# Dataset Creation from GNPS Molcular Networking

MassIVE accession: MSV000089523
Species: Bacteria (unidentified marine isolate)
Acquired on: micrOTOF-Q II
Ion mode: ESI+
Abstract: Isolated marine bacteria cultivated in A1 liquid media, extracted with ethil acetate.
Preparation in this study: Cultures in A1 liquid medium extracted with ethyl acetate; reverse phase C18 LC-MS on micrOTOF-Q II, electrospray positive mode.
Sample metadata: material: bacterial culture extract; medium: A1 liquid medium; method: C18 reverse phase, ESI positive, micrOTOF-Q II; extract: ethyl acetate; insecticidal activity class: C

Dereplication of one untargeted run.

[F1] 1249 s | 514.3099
514.3140: 100% C28H45NNaO6+ (precursor)
454.2952: 12%
512.4346: 11%
109.0991: 9%
135.1183: 8%
107.0807: 6%
477.3550: 5%
91.0472: 5%
416.3057: 4%
401.2312: 4%
119.0807: 4%
325.2218: 4%
494.3133: 4%
123.1025: 3%
512.2916: 3%
97.0607: 3% C4H10NaO+
337.1079: 3%
407.3685: 3%
Identity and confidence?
Likely formula C28H45NO6 ([M+Na]+, ion C28H45NNaO6+). Another ion of the same compound would help confirm this. Estimated probability 0.90.

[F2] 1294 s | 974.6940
479.3335: 100%
371.2546: 77% C24H35O3+
480.3366: 71%
372.2575: 54%
353.2425: 44% C24H33O2+
501.3152: 29%
354.2463: 21%
958.6607: 18% C55H92NO12+ loss of CH4
496.3599: 18%
481.3398: 17%
335.2325: 16% C24H31O+
443.3196: 13%
497.3531: 12%
959.6885: 10%
373.2552: 9%
444.3192: 8%
461.3286: 7% C28H45O5+
957.6605: 6% C56H93O12+ loss of NH3
What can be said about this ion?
Likely formula C28H46O6 ([2M+NH4]+, ion C56H96NO12+). Likely class: Steroids and steroid derivatives. Another ion of the same compound would help confirm this. Estimated probability 0.90.

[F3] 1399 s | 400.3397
382.3265: 100% C23H44NO3+ loss of H2O
132.0995: 53% C6H14NO2+
336.3260: 52% C22H42NO+ loss of CH2O2 + H2O
337.3198: 24%
383.3294: 19%
110.0565: 16%
398.3333: 10%
116.0640: 7%
98.0954: 7% C6H12N+
133.1077: 7%
364.3208: 7% C23H42NO2+ loss of 2 H2O
311.2943: 6% C20H39O2+ loss of C3H7NO2
111.0580: 6%
109.1005: 5% C8H13+
112.0741: 5% C6H10NO+
97.0835: 4%
319.2950: 4% C22H39O+ loss of CH7NO3
291.2440: 3%
What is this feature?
Best ion formula, uncertain: C23H46NO4+. Estimated probability 0.77.

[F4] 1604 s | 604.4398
604.4372: 100% C32H62NO9+ (precursor)
587.4116: 96% C32H59O9+ loss of NH3
588.4142: 37%
447.2566: 26% C22H39O9+
291.2291: 19% C19H31O2+
121.0624: 18% C8H9O+
305.2434: 15% C20H33O2+
569.4017: 13% C32H57O8+ loss of H2O + NH3
335.2540: 11%
133.0838: 11%
448.2561: 8% C21H38NO9+
443.2625: 8%
589.4150: 8%
349.2718: 7%
570.4067: 5%
306.2460: 5%
317.2458: 5% C21H33O2+
131.0697: 5% C6H11O3+
Which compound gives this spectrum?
Ion formula C32H62NO9+; adduct and structure open. Estimated probability 0.93.

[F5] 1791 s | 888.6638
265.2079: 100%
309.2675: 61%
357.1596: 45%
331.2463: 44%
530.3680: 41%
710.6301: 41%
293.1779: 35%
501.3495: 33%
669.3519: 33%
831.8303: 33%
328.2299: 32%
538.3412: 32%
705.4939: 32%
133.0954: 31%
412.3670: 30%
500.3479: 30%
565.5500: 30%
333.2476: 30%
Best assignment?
Not annotated.

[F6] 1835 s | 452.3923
435.3665: 100% C24H51O6+ loss of NH3
436.3664: 24% C23H50NO6+ loss of CH4
133.0858: 19%
285.2743: 12%
391.3354: 7% C22H47O5+ loss of C2H7NO
329.3011: 7%
437.3777: 3%
347.3201: 3%
392.3440: 2%
Identity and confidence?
Ion formula C24H54NO6+; adduct and structure open. Estimated probability 0.99.

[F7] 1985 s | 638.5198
638.5193: 100% C34H72NO9+ (precursor)
621.4859: 99% C34H69O9+ loss of NH3
622.4919: 53% C33H68NO9+ loss of CH4
371.2292: 28% C16H35O9+
339.3183: 15%
383.3585: 15%
372.2248: 13% C15H34NO9+
623.4949: 13%
327.2021: 8% C14H31O8+
384.3517: 5%
111.1172: 4% C8H15+
577.4566: 4%
533.4379: 4%
283.1688: 4%
340.3246: 3%
295.2993: 3%
309.1892: 3%
624.5120: 3%
What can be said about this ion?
Ion formula C34H72NO9+; adduct and structure open. Estimated probability 0.94.

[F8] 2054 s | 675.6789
338.3395: 100% C22H44NO+
339.3443: 27%
321.3133: 10% C22H41O+
340.3465: 4%
663.4546: 3%
303.2965: 3%
322.3197: 2%
95.0775: 2%
114.0877: 2%
Best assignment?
Ion formula C44H87N2O2+; adduct and structure open. Likely class: Fatty Acyls. Estimated probability 0.99.
